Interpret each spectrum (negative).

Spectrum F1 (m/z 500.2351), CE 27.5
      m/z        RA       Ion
  59.0138        11 C2H3O2-
  61.9883       100
  71.0139         3
  89.0245         2
 101.0247         2
 113.0246         1
 116.9286         4
ID: The ion is best explained as C20H38NO13-.

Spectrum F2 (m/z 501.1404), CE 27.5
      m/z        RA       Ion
  59.0138         6 C2H3O2-
 119.0503        97  C8H7O-
 132.0215         7
 134.0375         7
 160.0166        32
 163.0401       100 C9H7O3-
 167.0714         8 C9H11O3-
 169.0142         7 C7H5O5-
 175.0400        31 C10H7O3-
 193.0506         8 C10H9O4-
 271.0454         7 C11H11O8-
 337.0926        31 C16H17O8-
 339.1811        14
 501.1372        11 precursor
ID: The ion is C25H25O11-. Confidence 1.00.

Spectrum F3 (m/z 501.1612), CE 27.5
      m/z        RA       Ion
  59.0138        11 C2H3O2-
  71.0138        26 C3H3O2-
  89.0245         8 C3H5O3-
 101.0242         5 C4H5O3-
 113.0245         8 C5H5O3-
 115.0038        15 C4H3O4-
 135.1181        14 C10H15-
 161.0970         8 C11H13O-
 179.1077        78 C11H15O2-
 183.0301         7 C8H7O5-
 203.1077         7 C13H15O2-
 223.0975       100 C12H15O4-
 265.1080         7 C14H17O5-
 385.1500        28 C18H25O9-
ID: The ion is C22H29O13-. Confidence 0.99.

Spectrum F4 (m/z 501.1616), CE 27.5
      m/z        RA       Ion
  59.0138        12 C2H3O2-
  71.0138        17 C3H3O2-
  89.0244         6 C3H5O3-
 101.0242         5 C4H5O3-
 115.0039        11 C4H3O4-
 125.0246         6 C6H5O3-
 135.1180        12 C10H15-
 161.0971         6 C11H13O-
 169.0141         7 C7H5O5-
 179.1078        70 C11H15O2-
 183.0297        23 C8H7O5-
 223.0975       100 C12H15O4-
 273.0043        14
 385.1511        23 C18H25O9-
ID: The ion is C22H29O13-. Confidence 0.99.

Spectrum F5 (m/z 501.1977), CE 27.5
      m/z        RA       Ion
  59.0138         6 C2H3O2-
  71.0139         4 C3H3O2-
 107.0138         4
 123.0089        12
 125.0245        18 C6H5O3-
 139.0039         5
 140.0118         4 C6H4O4-•
 151.0037         9
 168.0064         5 C7H4O5-•
 169.0141        25 C7H5O5-
 191.0562         9 C7H11O6-
 211.0247         8 C9H7O6-
 271.0460         8 C11H11O8-
 501.1983       100 precursor
ID: Ion C23H33O12-, likely [M-H]- of C23H34O12; structure open. Confidence 0.98.

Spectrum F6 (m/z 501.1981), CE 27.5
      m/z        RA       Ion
  59.0138         6 C2H3O2-
  71.0139         6 C3H3O2-
 101.0244         4 C4H5O3-
 107.0140         5
 123.0089        14
 125.0245        20 C6H5O3-
 139.0038         5
 140.0115         4 C6H4O4-•
 151.0038        11
 168.0066         5 C7H4O5-•
 169.0143        29 C7H5O5-
 211.0249         5 C9H7O6-
 271.0461         5 C11H11O8-
 501.1977       100 precursor
ID: The ion is C23H33O12-. Confidence 1.00.

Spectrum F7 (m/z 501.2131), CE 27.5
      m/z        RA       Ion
  59.0139        38 C2H3O2-
  71.0140        22 C3H3O2-
  89.0245        15 C3H5O3-
 107.0140        18
 123.0090        58
 125.0246        78 C6H5O3-
 139.0035        15
 140.0116        14 C6H4O4-•
 147.0453        62 C9H7O2-
 151.0036        38
 168.0067        36 C7H4O5-•
 169.0142       100 C7H5O5-
 211.0248        25 C9H7O6-
 271.0465        27 C11H11O8-
ID: Formula C27H34O9 ([M-H]-), rings plus double bonds: 11. No structure assigned.

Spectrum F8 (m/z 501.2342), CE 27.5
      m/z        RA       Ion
  59.0138       100 C2H3O2-
  61.9883         7
  71.0138        34 C3H3O2-
  73.0296        11 C3H5O2-
  85.0296        11 C4H5O2-
  89.0245        30 C3H5O3-
 101.0245        28 C4H5O3-
 113.0246        16 C5H5O3-
 119.0350        13 C4H7O4-
 125.0245        11 C6H5O3-
 161.0455         7 C6H9O5-
 169.0140        11 C7H5O5-
 183.0305        19 C8H7O5-
 397.2212        11
ID: Ion C24H37O11-, likely [M-H]- of C24H38O11; structure open. Class: Prenol lipids. Confidence 0.94.

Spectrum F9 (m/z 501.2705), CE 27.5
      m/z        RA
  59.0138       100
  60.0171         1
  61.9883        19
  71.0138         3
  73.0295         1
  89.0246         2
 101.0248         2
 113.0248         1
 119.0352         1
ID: Unknown.

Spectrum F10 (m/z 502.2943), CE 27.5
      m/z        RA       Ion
  78.9591         7    O3P-
 168.0431         2
 224.0696         1
 242.0800         3
 277.2173       100 C18H29O2-
 278.2207         8
 502.2946         7 precursor
ID: Ion C25H45NO7P-, likely [M-H]- of C25H46NO7P; structure open. Class: Glycerophospholipids. Confidence 0.99.
Ranked candidates for C25H46NO7P [M-H]-: CCC=CCC=CCC=CCCCCCCCC(=O)OCC(O)COP(=O)(O)OCCN(C)C: 0.43 | not listed: 0.57

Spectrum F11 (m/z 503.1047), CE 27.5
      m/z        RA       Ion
  59.0138        18 C2H3O2-
 107.0139        20
 113.9960        33 C4H2O4-•
 125.0246        76 C6H5O3-
 135.0454        23 C8H7O2-
 156.0065        22 C6H4O5-•
 169.0144       100 C7H5O5-
 277.0565        77 C10H13O9-
 313.0566        71 C13H13O9-
 319.0670        24 C12H15O10-
 337.0778        41 C12H17O11-
 441.1040        67 C19H21O12-
 443.0828        56 C18H19O13-
 485.0933        36 C20H21O14-
ID: The ion is C20H23O15-. Confidence 0.94.

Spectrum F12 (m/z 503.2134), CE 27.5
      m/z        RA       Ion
  59.0138       100 C2H3O2-
  71.0139         4
  73.0298         1
  85.0294         2
  89.0245         4
 101.0242         2
 113.0250         1
 125.0244         1
 131.0352         1
 135.0668         1
 179.1078         2
 209.1183         3
 297.1196         2
 503.2096         2 precursor
ID: The ion is C23H35O12-. Class: Fatty Acyls. Confidence 1.00.

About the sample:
Organism listed for the study: Toxicodendron succedaneum
Acquired on: Q Exactive
Data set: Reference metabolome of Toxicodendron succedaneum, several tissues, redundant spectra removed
